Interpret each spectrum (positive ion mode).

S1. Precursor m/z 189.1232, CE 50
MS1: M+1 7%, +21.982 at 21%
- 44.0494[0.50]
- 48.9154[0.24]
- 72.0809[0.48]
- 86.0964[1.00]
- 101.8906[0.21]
Likely formula C8H16N2O3 ([M+H]+, ion C8H17N2O3+). Likely class: Carboxylic acids and derivatives. Observed at 27 s.
Fragment ions: 44.0494: C2H6N+; 72.0809: C4H10N+; 86.0964: C5H12N+
Possible structures for C8H16N2O3 [M+H]+ (probability): Gly-Ile, CCC(C)C(NC(=O)CN)C(=O)O, p=0.24; something else, p=0.76

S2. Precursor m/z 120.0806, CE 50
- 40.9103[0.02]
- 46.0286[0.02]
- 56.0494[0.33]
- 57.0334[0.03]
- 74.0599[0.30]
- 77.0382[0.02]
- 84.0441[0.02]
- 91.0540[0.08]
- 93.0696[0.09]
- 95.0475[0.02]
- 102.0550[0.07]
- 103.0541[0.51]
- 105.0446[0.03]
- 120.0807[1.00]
Composition C8H10N+; not identified further. Possibly formed in the source. Observed at 27 s.
Fragment ions: 56.0494: C3H6N+; 77.0382: C6H5+; 91.0540: C7H7+; 93.0696: C7H9+; 103.0541: C8H7+; 120.0807: C8H10N+ (precursor)

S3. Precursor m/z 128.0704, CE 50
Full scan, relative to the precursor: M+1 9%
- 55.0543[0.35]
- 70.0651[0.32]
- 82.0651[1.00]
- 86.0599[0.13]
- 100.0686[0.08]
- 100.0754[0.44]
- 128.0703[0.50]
Composition C6H10NO2+; not identified further. Observed at 28 s.
Fragment ions: 55.0543: C4H7+; 70.0651: C4H8N+; 82.0651: C5H8N+; 86.0599: C4H8NO+; 100.0754: C5H10NO+; 128.0703: C6H10NO2+ (precursor)

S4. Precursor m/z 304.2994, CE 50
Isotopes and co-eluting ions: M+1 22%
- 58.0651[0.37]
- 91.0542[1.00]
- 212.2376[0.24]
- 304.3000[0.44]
Composition C21H38N+; not identified further. Likely class: Benzene and substituted derivatives. Observed at 26 s.
Fragment ions: 58.0651: C3H8N+; 91.0542: C7H7+; 212.2376: C14H30N+; 304.3000: C21H38N+ (precursor)

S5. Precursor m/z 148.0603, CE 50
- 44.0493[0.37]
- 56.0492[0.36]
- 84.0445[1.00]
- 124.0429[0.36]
Likely formula C5H9NO4 ([M+H]+, ion C5H10NO4+). Likely class: Carboxylic acids and derivatives. Observed at 27 s.
Fragment ions: 44.0493: C2H6N+; 56.0492: C3H6N+; 84.0445: C4H6NO+
Possible structures for C5H9NO4 [M+H]+ (probability): glutamic acid, NC(CCC(=O)O)C(=O)O, p=0.48; 2-Oxo-4-hydroxy-5-aminovalerate, NCC(O)CC(=O)C(=O)O, p=0.07; 4-Hydroxyglutamate semialdehyde, NC(CC(O)C=O)C(=O)O, p=0.04; something else, p=0.41

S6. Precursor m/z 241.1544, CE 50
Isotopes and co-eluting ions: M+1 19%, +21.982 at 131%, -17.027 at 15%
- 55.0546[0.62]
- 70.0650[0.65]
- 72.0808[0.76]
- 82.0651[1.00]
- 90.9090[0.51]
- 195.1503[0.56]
Composition C12H21N2O3+; not identified further. Observed at 26 s.
Fragment ions: 55.0546: C4H7+; 70.0650: C4H8N+; 72.0808: C4H10N+; 82.0651: C5H8N+

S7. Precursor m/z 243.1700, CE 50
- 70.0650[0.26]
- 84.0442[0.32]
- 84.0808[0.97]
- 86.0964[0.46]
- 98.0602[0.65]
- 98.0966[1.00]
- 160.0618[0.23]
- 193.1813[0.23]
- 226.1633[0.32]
Composition C12H23N2O3+; not identified further. Observed at 27 s.
Fragment ions: 70.0650: C4H8N+; 84.0442: C4H6NO+; 84.0808: C5H10N+; 86.0964: C5H12N+; 98.0602: C5H8NO+; 98.0966: C6H12N+

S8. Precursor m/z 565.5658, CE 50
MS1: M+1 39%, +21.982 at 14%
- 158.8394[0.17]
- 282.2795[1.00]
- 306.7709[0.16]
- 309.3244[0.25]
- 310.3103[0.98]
Composition C36H73N2O2+; not identified further. Observed at 27 s.
Fragment ions: 282.2795: C18H36NO+; 310.3103: C20H40NO+
Possible structures for C36H72N2O2 [M+H]+ (probability): N-[2-(hexadecanoylamino)ethyl]octadecanamide, CCCCCCCCCCCCCCCCCC(=O)NCCNC(=O)CCCCCCCCCCCCCCC, p=0.37; N-[4-(hexadecanoylamino)butyl]hexadecanamide, CCCCCCCCCCCCCCCC(=O)NCCCCNC(=O)CCCCCCCCCCCCCCC, p=0.06; something else, p=0.57

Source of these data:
Instrument: Thermo Orbitrap Exploris 240
Sample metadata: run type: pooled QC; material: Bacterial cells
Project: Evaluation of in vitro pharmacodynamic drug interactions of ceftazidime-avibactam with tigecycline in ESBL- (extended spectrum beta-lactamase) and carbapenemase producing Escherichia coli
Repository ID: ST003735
